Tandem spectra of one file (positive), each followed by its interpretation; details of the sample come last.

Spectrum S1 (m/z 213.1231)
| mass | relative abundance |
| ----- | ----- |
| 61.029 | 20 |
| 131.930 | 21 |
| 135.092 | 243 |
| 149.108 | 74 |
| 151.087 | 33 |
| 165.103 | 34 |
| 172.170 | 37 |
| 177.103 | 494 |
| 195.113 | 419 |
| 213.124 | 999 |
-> C10H17N2O3+; most likely C10H16N2O3 as [M+H]+. No structure assigned. Class: Diazines. Confidence 0.99. Elutes at 785 s.
Possible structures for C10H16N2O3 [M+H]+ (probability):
  Cc1cnc(C)c(CC(O)C(O)CO)n1 (in silico): 8%
  4-(5,6-dimethylpyrazin-2-yl)butane-1,2,3-triol, Cc1ncc(CC(O)C(O)CO)nc1C: 7%
  Cc1cnc(CC(O)C(O)CO)c(C)n1 (in silico): 4%
  not listed: 81%
Peaks:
  m/z 61.029 C2H5O2+
  m/z 135.092 C8H11N2+ loss of C2H6O3
  m/z 149.108 C9H13N2+ loss of CH2O2 + H2O
  m/z 151.087 C8H11N2O+ loss of C2H6O2
  m/z 165.103 C9H13N2O+ loss of CH4O2
  m/z 177.103 C10H13N2O+ loss of 2 H2O
  m/z 195.113 C10H15N2O2+ loss of H2O
  m/z 213.124 precursor

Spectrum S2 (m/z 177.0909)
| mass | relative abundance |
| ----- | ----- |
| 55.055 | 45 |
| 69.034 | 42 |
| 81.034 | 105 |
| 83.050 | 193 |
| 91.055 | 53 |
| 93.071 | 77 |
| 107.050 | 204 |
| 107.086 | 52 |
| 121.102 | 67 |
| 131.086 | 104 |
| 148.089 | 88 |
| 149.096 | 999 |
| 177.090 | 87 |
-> Composition C11H13O2+; not identified further. Confidence 0.99. Elutes at 787 s.
Peaks:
  m/z 55.055 C4H7+
  m/z 69.034 C4H5O+
  m/z 81.034 C5H5O+ loss of C6H8O
  m/z 83.050 C5H7O+ loss of C6H6O
  m/z 91.055 C7H7+ loss of C4H6O2
  m/z 93.071 C7H9+ loss of C4H4O2
  m/z 107.050 C7H7O+ loss of C4H6O
  m/z 107.086 C8H11+ loss of C3H2O2
  m/z 121.102 C9H13+ loss of C2O2
  m/z 131.086 C10H11+ loss of CH2O2
  m/z 149.096 C10H13O+ loss of CO
  m/z 177.090 precursor

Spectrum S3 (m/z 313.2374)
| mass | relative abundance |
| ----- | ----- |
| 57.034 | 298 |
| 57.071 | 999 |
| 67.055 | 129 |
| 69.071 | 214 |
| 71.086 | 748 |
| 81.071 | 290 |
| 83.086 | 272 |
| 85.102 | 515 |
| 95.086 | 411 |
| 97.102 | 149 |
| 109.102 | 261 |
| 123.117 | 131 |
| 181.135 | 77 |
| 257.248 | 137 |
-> Composition C18H33O4+; not identified further. Confidence 0.95. Elutes at 791 s.
Peaks:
  m/z 57.034 C3H5O+
  m/z 57.071 C4H9+
  m/z 67.055 C5H7+
  m/z 69.071 C5H9+
  m/z 71.086 C5H11+
  m/z 81.071 C6H9+
  m/z 83.086 C6H11+
  m/z 85.102 C6H13+
  m/z 95.086 C7H11+
  m/z 97.102 C7H13+
  m/z 109.102 C8H13+
  m/z 123.117 C9H15+
  m/z 257.248 C16H33O2+ loss of C2O2

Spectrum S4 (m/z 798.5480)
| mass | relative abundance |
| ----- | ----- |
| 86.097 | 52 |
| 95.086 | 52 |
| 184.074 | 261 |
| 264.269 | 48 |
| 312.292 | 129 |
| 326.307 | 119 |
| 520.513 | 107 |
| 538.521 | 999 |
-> C40H81NO12P+; most likely C40H80NO12P as [M+H]+. No structure assigned. Confidence 0.96. Elutes at 793 s.
Peaks:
  m/z 86.097 C5H12N+
  m/z 95.086 C7H11+
  m/z 184.074 C5H15NO4P+
  m/z 264.269 C18H34N+
  m/z 312.292 C19H38NO2+
  m/z 326.307 C20H40NO2+
  m/z 520.513 C34H66NO2+
  m/z 538.521 C34H68NO3+

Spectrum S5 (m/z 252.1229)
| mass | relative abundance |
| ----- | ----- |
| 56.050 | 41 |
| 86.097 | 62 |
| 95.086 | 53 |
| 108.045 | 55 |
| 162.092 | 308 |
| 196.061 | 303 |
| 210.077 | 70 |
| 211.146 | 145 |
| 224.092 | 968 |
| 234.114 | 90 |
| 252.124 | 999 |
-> Composition C13H18NO4+; not identified further. Confidence 0.99. Elutes at 794 s.
Peaks:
  m/z 56.050 C3H6N+
  m/z 86.097 C5H12N+
  m/z 95.086 C7H11+
  m/z 108.045 C6H6NO+
  m/z 162.092 C10H12NO+ loss of C3H6O3
  m/z 196.061 C9H10NO4+ loss of C4H8
  m/z 210.077 C10H12NO4+ loss of C3H6
  m/z 224.092 C11H14NO4+ loss of C2H4
  m/z 234.114 C13H16NO3+ loss of H2O
  m/z 252.124 precursor

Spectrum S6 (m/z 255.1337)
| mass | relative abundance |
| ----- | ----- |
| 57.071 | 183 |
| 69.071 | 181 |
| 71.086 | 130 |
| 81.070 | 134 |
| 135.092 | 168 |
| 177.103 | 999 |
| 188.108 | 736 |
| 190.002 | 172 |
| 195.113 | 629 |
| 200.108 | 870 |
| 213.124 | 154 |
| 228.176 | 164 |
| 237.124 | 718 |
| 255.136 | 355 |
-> C12H19N2O4+; most likely C12H18N2O4 as [M+H]+. No structure assigned. Confidence 0.96. Elutes at 794 s.
Peaks:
  m/z 57.071 C4H9+
  m/z 69.071 C5H9+
  m/z 71.086 C5H11+
  m/z 81.070 C6H9+
  m/z 135.092 C8H11N2+
  m/z 177.103 C10H13N2O+ loss of C2H6O3
  m/z 195.113 C10H15N2O2+ loss of C2H4O2
  m/z 213.124 C10H17N2O3+ loss of C2H2O
  m/z 237.124 C12H17N2O3+ loss of H2O
  m/z 255.136 precursor

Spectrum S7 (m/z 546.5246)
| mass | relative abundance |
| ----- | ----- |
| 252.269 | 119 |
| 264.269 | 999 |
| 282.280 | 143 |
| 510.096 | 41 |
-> Cer 18:1;O2/18:1, C36H69NO3, [M+H-H2O]+; ceramide by its class-specific fragments. Double-bond positions are not determined. Elutes at 795 s.
Peaks:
  m/z 252.269 C17H34N+
  m/z 264.269 C18H34N+
  m/z 282.280 C18H36NO+

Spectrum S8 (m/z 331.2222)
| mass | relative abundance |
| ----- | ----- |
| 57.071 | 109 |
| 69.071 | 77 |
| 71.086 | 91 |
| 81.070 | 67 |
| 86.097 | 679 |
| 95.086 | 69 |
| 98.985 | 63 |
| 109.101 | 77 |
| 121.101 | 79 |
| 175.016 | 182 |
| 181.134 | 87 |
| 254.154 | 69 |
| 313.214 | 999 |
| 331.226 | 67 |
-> Best formula C16H30N2O5 as [M+H]+; not identified further. Elutes at 795 s.
Peaks:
  m/z 57.071 C4H9+
  m/z 69.071 C5H9+
  m/z 71.086 C5H11+
  m/z 81.070 C6H9+
  m/z 86.097 C5H12N+
  m/z 95.086 C7H11+
  m/z 109.101 C8H13+
  m/z 121.101 C9H13+
  m/z 181.134 C10H17N2O+
  m/z 313.214 C16H29N2O4+ loss of H2O
  m/z 331.226 precursor

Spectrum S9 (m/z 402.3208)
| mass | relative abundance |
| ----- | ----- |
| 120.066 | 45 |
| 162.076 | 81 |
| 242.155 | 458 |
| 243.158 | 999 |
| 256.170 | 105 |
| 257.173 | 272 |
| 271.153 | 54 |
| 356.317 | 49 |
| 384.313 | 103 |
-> Unassigned. Elutes at 799 s.

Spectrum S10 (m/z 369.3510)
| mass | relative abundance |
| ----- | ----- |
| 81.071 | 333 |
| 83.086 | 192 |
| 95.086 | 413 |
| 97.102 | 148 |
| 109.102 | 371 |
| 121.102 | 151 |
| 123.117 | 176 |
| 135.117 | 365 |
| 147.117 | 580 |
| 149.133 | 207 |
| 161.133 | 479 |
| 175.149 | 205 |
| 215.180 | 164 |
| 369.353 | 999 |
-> Composition C27H45+; not identified further. Class: Steroids and steroid derivatives. Confidence 1.00. Elutes at 799 s.
Peaks:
  m/z 81.071 C6H9+
  m/z 83.086 C6H11+
  m/z 95.086 C7H11+
  m/z 97.102 C7H13+
  m/z 109.102 C8H13+
  m/z 121.102 C9H13+
  m/z 123.117 C9H15+
  m/z 135.117 C10H15+
  m/z 147.117 C11H15+
  m/z 149.133 C11H17+
  m/z 161.133 C12H17+
  m/z 175.149 C13H19+
  m/z 215.180 C16H23+
  m/z 369.353 precursor

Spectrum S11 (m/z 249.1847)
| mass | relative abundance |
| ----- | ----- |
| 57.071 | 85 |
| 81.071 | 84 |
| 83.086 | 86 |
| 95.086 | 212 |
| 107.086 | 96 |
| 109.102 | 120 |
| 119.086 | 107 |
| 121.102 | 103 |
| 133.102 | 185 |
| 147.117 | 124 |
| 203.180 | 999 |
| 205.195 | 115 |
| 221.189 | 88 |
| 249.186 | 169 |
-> C16H25O2+; most likely C16H24O2 as [M+H]+. No structure assigned. Confidence 0.91. Elutes at 800 s.
Peaks:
  m/z 57.071 C4H9+
  m/z 81.071 C6H9+
  m/z 83.086 C6H11+
  m/z 95.086 C7H11+
  m/z 107.086 C8H11+
  m/z 109.102 C8H13+
  m/z 119.086 C9H11+
  m/z 121.102 C9H13+
  m/z 133.102 C10H13+
  m/z 147.117 C11H15+
  m/z 203.180 C15H23+ loss of CH2O2
  m/z 205.195 C15H25+ loss of CO2
  m/z 249.186 precursor

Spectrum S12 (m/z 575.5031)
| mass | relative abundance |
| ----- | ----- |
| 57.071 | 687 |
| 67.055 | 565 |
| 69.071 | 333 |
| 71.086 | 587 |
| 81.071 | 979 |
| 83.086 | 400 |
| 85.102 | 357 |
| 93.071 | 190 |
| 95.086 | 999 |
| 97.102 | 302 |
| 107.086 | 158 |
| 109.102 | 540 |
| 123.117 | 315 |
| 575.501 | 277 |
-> C37H67O4+; most likely C37H68O5 as [M+H-H2O]+. No structure assigned. Class: Glycerolipids. Confidence 0.95. Elutes at 801 s.
Peaks:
  m/z 57.071 C4H9+
  m/z 67.055 C5H7+
  m/z 69.071 C5H9+
  m/z 71.086 C5H11+
  m/z 81.071 C6H9+
  m/z 83.086 C6H11+
  m/z 85.102 C6H13+
  m/z 93.071 C7H9+
  m/z 95.086 C7H11+
  m/z 97.102 C7H13+
  m/z 107.086 C8H11+
  m/z 109.102 C8H13+
  m/z 123.117 C9H15+
  m/z 575.501 precursor

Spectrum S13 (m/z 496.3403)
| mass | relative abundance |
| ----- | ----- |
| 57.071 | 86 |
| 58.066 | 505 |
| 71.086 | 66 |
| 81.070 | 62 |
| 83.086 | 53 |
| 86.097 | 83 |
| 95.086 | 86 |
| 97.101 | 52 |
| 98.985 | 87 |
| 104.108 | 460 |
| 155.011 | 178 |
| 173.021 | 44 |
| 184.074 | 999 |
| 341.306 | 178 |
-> LPC 16:0, C24H50NO7P, [M+H]+; lysophosphatidylcholine by its class-specific fragments. Branching and the place of the chain on the backbone are not determined. Elutes at 801 s.
Peaks:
  m/z 57.071 C4H9+
  m/z 58.066 C3H8N+
  m/z 71.086 C5H11+
  m/z 81.070 C6H9+
  m/z 83.086 C6H11+
  m/z 86.097 C5H12N+
  m/z 95.086 C7H11+
  m/z 97.101 C7H13+
  m/z 98.985 H4O4P+
  m/z 104.108 C5H14NO+
  m/z 155.011 C3H8O5P+
  m/z 173.021 C3H10O6P+
  m/z 184.074 C5H15NO4P+
  m/z 341.306 C21H41O3+

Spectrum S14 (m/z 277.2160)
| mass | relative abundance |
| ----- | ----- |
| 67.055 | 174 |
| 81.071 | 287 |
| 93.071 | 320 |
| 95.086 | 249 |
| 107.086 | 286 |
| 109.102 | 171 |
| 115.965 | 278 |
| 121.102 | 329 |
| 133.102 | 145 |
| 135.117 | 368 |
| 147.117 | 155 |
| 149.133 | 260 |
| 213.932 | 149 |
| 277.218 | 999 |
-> Composition C18H29O2+; not identified further. Confidence 1.00. Elutes at 804 s.
Peaks:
  m/z 67.055 C5H7+
  m/z 81.071 C6H9+
  m/z 93.071 C7H9+
  m/z 95.086 C7H11+
  m/z 107.086 C8H11+
  m/z 109.102 C8H13+
  m/z 121.102 C9H13+
  m/z 133.102 C10H13+
  m/z 135.117 C10H15+
  m/z 147.117 C11H15+
  m/z 149.133 C11H17+
  m/z 277.218 precursor

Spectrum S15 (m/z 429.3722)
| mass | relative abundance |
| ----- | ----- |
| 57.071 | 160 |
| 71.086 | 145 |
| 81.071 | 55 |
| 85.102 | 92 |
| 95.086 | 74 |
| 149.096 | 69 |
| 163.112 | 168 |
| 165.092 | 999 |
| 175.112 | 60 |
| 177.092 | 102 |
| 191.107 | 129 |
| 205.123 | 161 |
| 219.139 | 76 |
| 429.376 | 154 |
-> Composition C29H49O2+; not identified further. Class: Prenol lipids. Confidence 0.99. Elutes at 806 s.
Possible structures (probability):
  Cc1c(C)c2c(c(C)c1O)C=CC(C)(CCCC(C)CCCC(C)CCCC(C)C)O2 as [M+H]+: 12%
  Tocopherylquinone, CC1=C(C)C(=O)C(CCC(C)(O)CCCC(C)CCCC(C)CCCC(C)C)=C(C)C1=O as [M+H-H2O]+: 9%
  Cc1c(C)c2c(c(C)c1O)CCC(C)(CCCC(C)CCCC(C)CCCC(C)(C)O)O2 as [M+H-H2O]+: 4%
  13-hydroxy-alpha-tocopherol, Cc1c(C)c2c(c(C)c1O)CCC(C)(CCCC(C)CCCC(C)CCCC(C)CO)O2 as [M+H-H2O]+: 3%
  not listed: 72%
Peaks:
  m/z 57.071 C4H9+
  m/z 71.086 C5H11+
  m/z 81.071 C6H9+
  m/z 85.102 C6H13+
  m/z 95.086 C7H11+
  m/z 149.096 C10H13O+
  m/z 163.112 C11H15O+
  m/z 165.092 C10H13O2+
  m/z 175.112 C12H15O+
  m/z 177.092 C11H13O2+
  m/z 191.107 C12H15O2+
  m/z 205.123 C13H17O2+
  m/z 219.139 C14H19O2+
  m/z 429.376 precursor

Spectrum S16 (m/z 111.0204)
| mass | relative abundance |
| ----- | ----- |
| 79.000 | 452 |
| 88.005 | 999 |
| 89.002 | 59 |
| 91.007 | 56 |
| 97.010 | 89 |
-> No confident match or formula. Elutes at 807 s.

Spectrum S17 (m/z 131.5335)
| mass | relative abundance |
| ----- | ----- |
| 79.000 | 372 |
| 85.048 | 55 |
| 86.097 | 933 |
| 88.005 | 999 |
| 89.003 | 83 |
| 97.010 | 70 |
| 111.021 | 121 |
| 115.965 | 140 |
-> Unknown. Elutes at 807 s.

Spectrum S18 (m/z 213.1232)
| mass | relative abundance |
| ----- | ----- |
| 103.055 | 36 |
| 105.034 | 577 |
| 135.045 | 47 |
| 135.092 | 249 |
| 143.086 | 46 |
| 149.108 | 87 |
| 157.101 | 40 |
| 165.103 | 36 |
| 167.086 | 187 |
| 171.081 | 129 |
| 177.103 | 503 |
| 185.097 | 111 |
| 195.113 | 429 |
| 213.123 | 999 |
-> Composition C10H17N2O3+; not identified further. Possibly formed in the source. Confidence 1.00. Elutes at 807 s.
Peaks:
  m/z 103.055 C8H7+
  m/z 105.034 C7H5O+
  m/z 135.045 C8H7O2+ loss of C2H10N2O
  m/z 135.092 C8H11N2+ loss of C2H6O3
  m/z 149.108 C9H13N2+ loss of CH2O2 + H2O
  m/z 165.103 C9H13N2O+ loss of CH4O2
  m/z 177.103 C10H13N2O+ loss of 2 H2O
  m/z 195.113 C10H15N2O2+ loss of H2O
  m/z 213.123 precursor

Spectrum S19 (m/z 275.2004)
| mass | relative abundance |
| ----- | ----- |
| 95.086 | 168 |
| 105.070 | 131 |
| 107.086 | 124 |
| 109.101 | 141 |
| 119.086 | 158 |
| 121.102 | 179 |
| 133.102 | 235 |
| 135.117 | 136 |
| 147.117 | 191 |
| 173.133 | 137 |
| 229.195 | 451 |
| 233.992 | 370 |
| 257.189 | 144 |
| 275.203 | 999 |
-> Composition C18H27O2+; not identified further. Confidence 1.00. Elutes at 809 s.
Peaks:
  m/z 95.086 C7H11+
  m/z 105.070 C8H9+
  m/z 107.086 C8H11+
  m/z 109.101 C8H13+
  m/z 119.086 C9H11+
  m/z 121.102 C9H13+
  m/z 133.102 C10H13+
  m/z 135.117 C10H15+
  m/z 147.117 C11H15+
  m/z 173.133 C13H17+
  m/z 229.195 C17H25+ loss of CH2O2
  m/z 275.203 precursor

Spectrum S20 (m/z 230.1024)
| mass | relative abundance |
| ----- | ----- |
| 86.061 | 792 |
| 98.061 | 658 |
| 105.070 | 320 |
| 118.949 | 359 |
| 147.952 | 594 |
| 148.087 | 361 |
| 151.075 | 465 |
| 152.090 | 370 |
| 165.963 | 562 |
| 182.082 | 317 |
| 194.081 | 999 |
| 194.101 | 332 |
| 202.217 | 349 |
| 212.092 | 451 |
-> Composition C10H16NO5+; not identified further. Confidence 0.99. Elutes at 812 s.
Peaks:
  m/z 86.061 C4H8NO+
  m/z 98.061 C5H8NO+
  m/z 105.070 C8H9+
  m/z 151.075 C9H11O2+ loss of CH5NO3
  m/z 182.082 C9H12NO3+ loss of CH4O2
  m/z 194.081 C10H12NO3+ loss of 2 H2O
  m/z 212.092 C10H14NO4+ loss of H2O

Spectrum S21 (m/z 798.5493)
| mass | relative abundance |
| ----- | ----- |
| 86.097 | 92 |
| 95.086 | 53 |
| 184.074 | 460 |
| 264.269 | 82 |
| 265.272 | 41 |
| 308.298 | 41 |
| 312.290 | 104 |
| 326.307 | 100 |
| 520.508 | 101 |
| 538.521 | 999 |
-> C40H81NO12P+; most likely C40H80NO12P as [M+H]+. No structure assigned. Class: Sphingolipids. Confidence 0.96. Elutes at 816 s.
Peaks:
  m/z 86.097 C5H12N+
  m/z 95.086 C7H11+
  m/z 184.074 C5H15NO4P+
  m/z 264.269 C18H34N+
  m/z 312.290 C19H38NO2+
  m/z 326.307 C20H40NO2+
  m/z 538.521 C34H68NO3+

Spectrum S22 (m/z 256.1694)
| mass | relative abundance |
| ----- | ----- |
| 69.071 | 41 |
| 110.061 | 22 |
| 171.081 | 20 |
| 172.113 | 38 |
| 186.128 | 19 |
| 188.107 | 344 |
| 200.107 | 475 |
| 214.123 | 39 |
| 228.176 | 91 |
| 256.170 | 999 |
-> Composition C17H22NO+; not identified further. Confidence 0.99. Elutes at 817 s.
Peaks:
  m/z 69.071 C5H9+
  m/z 110.061 C6H8NO+
  m/z 171.081 C12H11O+ loss of C5H11N
  m/z 172.113 C12H14N+ loss of C5H8O
  m/z 186.128 C13H16N+ loss of C4H6O
  m/z 188.107 C12H14NO+ loss of C5H8
  m/z 200.107 C13H14NO+ loss of C4H8
  m/z 214.123 C14H16NO+ loss of C3H6
  m/z 228.176 C16H22N+ loss of CO
  m/z 256.170 precursor

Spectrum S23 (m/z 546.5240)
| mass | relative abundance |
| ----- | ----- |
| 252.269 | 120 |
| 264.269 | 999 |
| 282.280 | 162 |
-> Level 3: Cer 18:1;O2/18:1 | C36H69NO3 | [M+H-H2O]+. Elutes at 818 s.
Peaks:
  m/z 252.269 C17H34N+
  m/z 264.269 C18H34N+
  m/z 282.280 C18H36NO+

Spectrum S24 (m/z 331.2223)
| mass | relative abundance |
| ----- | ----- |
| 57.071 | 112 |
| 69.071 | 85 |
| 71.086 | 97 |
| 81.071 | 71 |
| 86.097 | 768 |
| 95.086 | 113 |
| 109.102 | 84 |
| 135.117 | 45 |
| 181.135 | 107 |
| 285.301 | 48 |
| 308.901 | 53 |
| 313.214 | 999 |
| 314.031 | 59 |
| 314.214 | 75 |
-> Formula C16H30N2O5 ([M+H]+), rings plus double bonds: 3. No structure assigned. Elutes at 818 s.
Peaks:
  m/z 57.071 C4H9+
  m/z 69.071 C5H9+
  m/z 71.086 C5H11+
  m/z 81.071 C6H9+
  m/z 86.097 C5H12N+
  m/z 95.086 C7H11+
  m/z 109.102 C8H13+
  m/z 135.117 C10H15+
  m/z 181.135 C10H17N2O+
  m/z 313.214 C16H29N2O4+ loss of H2O

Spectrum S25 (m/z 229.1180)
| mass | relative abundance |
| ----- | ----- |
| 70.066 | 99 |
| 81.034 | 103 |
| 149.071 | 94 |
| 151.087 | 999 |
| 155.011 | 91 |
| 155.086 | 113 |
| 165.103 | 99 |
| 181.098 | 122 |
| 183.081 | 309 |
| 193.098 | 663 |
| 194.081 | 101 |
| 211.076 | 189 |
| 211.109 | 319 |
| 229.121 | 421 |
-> C10H17N2O4+; most likely C10H16N2O4 as [M+H]+. No structure assigned. Class: Diazines. Confidence 0.97. Elutes at 819 s.
Peaks:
  m/z 70.066 C4H8N+
  m/z 81.034 C5H5O+
  m/z 149.071 C8H9N2O+ loss of C2H8O3
  m/z 151.087 C8H11N2O+ loss of C2H6O3
  m/z 165.103 C9H13N2O+ loss of CH2O2 + H2O
  m/z 181.098 C9H13N2O2+ loss of CH4O2
  m/z 193.098 C10H13N2O2+ loss of 2 H2O
  m/z 194.081 C10H12NO3+ loss of H2O + NH3
  m/z 211.109 C10H15N2O3+ loss of H2O
  m/z 229.121 precursor

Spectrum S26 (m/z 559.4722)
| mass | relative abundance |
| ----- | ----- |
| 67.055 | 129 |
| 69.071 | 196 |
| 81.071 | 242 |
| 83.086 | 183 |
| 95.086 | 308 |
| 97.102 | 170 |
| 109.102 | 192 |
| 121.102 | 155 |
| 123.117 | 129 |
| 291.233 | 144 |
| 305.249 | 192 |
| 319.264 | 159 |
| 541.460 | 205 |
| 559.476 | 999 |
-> Composition C36H63O4+; not identified further. Confidence 0.98. Elutes at 819 s.
Peaks:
  m/z 67.055 C5H7+
  m/z 69.071 C5H9+
  m/z 81.071 C6H9+
  m/z 83.086 C6H11+
  m/z 95.086 C7H11+
  m/z 97.102 C7H13+
  m/z 109.102 C8H13+
  m/z 121.102 C9H13+
  m/z 123.117 C9H15+
  m/z 291.233 C19H31O2+
  m/z 305.249 C20H33O2+
  m/z 319.264 C21H35O2+
  m/z 559.476 precursor

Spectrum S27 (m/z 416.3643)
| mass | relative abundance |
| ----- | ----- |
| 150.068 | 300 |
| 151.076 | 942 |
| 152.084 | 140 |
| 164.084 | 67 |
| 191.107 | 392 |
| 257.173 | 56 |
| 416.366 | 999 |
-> No confident match or formula. Elutes at 822 s.

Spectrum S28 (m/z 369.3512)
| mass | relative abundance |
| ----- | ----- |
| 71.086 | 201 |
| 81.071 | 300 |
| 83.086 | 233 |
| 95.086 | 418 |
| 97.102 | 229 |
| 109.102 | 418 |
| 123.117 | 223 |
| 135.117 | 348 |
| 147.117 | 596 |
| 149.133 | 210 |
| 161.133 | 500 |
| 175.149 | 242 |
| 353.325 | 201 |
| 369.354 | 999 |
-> Composition C27H45+; not identified further. Class: Steroids and steroid derivatives. Possibly formed in the source. Confidence 1.00. Elutes at 823 s.
Peaks:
  m/z 71.086 C5H11+
  m/z 81.071 C6H9+
  m/z 83.086 C6H11+
  m/z 95.086 C7H11+
  m/z 97.102 C7H13+
  m/z 109.102 C8H13+
  m/z 123.117 C9H15+
  m/z 135.117 C10H15+
  m/z 147.117 C11H15+
  m/z 149.133 C11H17+
  m/z 161.133 C12H17+
  m/z 175.149 C13H19+
  m/z 369.354 precursor

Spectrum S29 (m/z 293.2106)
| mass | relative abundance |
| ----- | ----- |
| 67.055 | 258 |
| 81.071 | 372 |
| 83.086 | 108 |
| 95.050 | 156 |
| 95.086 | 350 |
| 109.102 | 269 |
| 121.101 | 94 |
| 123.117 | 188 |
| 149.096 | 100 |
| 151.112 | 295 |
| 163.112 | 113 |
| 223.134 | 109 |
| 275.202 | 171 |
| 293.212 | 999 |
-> Composition C18H29O3+; not identified further. Confidence 1.00. Elutes at 823 s.
Peaks:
  m/z 67.055 C5H7+
  m/z 81.071 C6H9+
  m/z 83.086 C6H11+
  m/z 95.050 C6H7O+
  m/z 95.086 C7H11+
  m/z 109.102 C8H13+
  m/z 121.101 C9H13+
  m/z 123.117 C9H15+
  m/z 149.096 C10H13O+
  m/z 151.112 C10H15O+
  m/z 163.112 C11H15O+
  m/z 223.134 C13H19O3+ loss of C5H10
  m/z 275.202 C18H27O2+ loss of H2O
  m/z 293.212 precursor

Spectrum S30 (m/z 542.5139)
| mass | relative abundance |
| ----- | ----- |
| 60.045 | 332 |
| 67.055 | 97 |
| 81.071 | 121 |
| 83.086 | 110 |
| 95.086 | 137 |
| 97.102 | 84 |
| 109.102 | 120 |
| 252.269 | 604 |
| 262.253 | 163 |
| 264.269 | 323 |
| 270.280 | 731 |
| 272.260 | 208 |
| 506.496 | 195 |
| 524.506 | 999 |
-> C33H68NO4+; most likely C33H67NO4 as [M+H]+. No structure assigned. Class: Sphingolipids. Confidence 0.94. Elutes at 823 s.
Peaks:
  m/z 60.045 C2H6NO+
  m/z 67.055 C5H7+
  m/z 81.071 C6H9+
  m/z 83.086 C6H11+
  m/z 95.086 C7H11+
  m/z 97.102 C7H13+
  m/z 109.102 C8H13+
  m/z 252.269 C17H34N+
  m/z 262.253 C18H32N+
  m/z 264.269 C18H34N+
  m/z 270.280 C17H36NO+
  m/z 272.260 C16H34NO2+
  m/z 506.496 C33H64NO2+ loss of 2 H2O
  m/z 524.506 C33H66NO3+ loss of H2O

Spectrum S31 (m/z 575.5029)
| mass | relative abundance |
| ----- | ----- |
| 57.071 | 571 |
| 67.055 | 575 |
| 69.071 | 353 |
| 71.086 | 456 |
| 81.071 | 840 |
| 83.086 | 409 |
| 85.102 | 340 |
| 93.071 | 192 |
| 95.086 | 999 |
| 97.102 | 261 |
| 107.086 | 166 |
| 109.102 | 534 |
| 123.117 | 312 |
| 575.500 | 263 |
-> C37H67O4+; most likely C37H68O5 as [M+H-H2O]+. No structure assigned. Class: Glycerolipids. Confidence 0.95. Elutes at 824 s.
Peaks:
  m/z 57.071 C4H9+
  m/z 67.055 C5H7+
  m/z 69.071 C5H9+
  m/z 71.086 C5H11+
  m/z 81.071 C6H9+
  m/z 83.086 C6H11+
  m/z 85.102 C6H13+
  m/z 93.071 C7H9+
  m/z 95.086 C7H11+
  m/z 97.102 C7H13+
  m/z 107.086 C8H11+
  m/z 109.102 C8H13+
  m/z 123.117 C9H15+
  m/z 575.500 precursor

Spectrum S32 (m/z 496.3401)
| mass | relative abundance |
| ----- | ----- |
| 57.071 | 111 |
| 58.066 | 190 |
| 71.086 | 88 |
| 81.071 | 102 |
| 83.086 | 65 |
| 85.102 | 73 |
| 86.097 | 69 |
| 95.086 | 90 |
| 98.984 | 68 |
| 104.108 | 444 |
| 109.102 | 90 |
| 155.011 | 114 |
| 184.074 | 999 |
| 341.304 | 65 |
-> Level 3: LPC 16:0 | C24H50NO7P | [M+H]+. Branching and the place of the chain on the backbone are not determined. Elutes at 824 s.
Peaks:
  m/z 57.071 C4H9+
  m/z 58.066 C3H8N+
  m/z 71.086 C5H11+
  m/z 81.071 C6H9+
  m/z 83.086 C6H11+
  m/z 85.102 C6H13+
  m/z 86.097 C5H12N+
  m/z 95.086 C7H11+
  m/z 98.984 H4O4P+
  m/z 104.108 C5H14NO+
  m/z 109.102 C8H13+
  m/z 155.011 C3H8O5P+
  m/z 184.074 C5H15NO4P+

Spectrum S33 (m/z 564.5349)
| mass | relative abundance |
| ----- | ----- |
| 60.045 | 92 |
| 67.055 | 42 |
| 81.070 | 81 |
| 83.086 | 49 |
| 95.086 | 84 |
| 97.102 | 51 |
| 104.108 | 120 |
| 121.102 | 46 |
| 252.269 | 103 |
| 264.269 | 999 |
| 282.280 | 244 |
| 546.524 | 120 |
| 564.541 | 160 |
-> ceramide; Cer 18:1;O2/18:1; C36H69NO3; [M+H]+. Double-bond positions are not determined. Elutes at 826 s.
Peaks:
  m/z 60.045 C2H6NO+
  m/z 67.055 C5H7+
  m/z 81.070 C6H9+
  m/z 83.086 C6H11+
  m/z 95.086 C7H11+
  m/z 97.102 C7H13+
  m/z 121.102 C9H13+
  m/z 252.269 C17H34N+
  m/z 264.269 C18H34N+
  m/z 282.280 C18H36NO+
  m/z 564.541 precursor

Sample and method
Source given for the study: cereal vinegar sediment (food)
Instrument: Q Exactive HF-X
Preparation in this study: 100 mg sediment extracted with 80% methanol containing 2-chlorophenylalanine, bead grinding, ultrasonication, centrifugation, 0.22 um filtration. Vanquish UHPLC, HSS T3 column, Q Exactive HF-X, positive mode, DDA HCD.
Method: positive mode, HSS T3, Q Exactive HF-X
Material: cereal vinegar sediment
Extract: 80% methanol
Data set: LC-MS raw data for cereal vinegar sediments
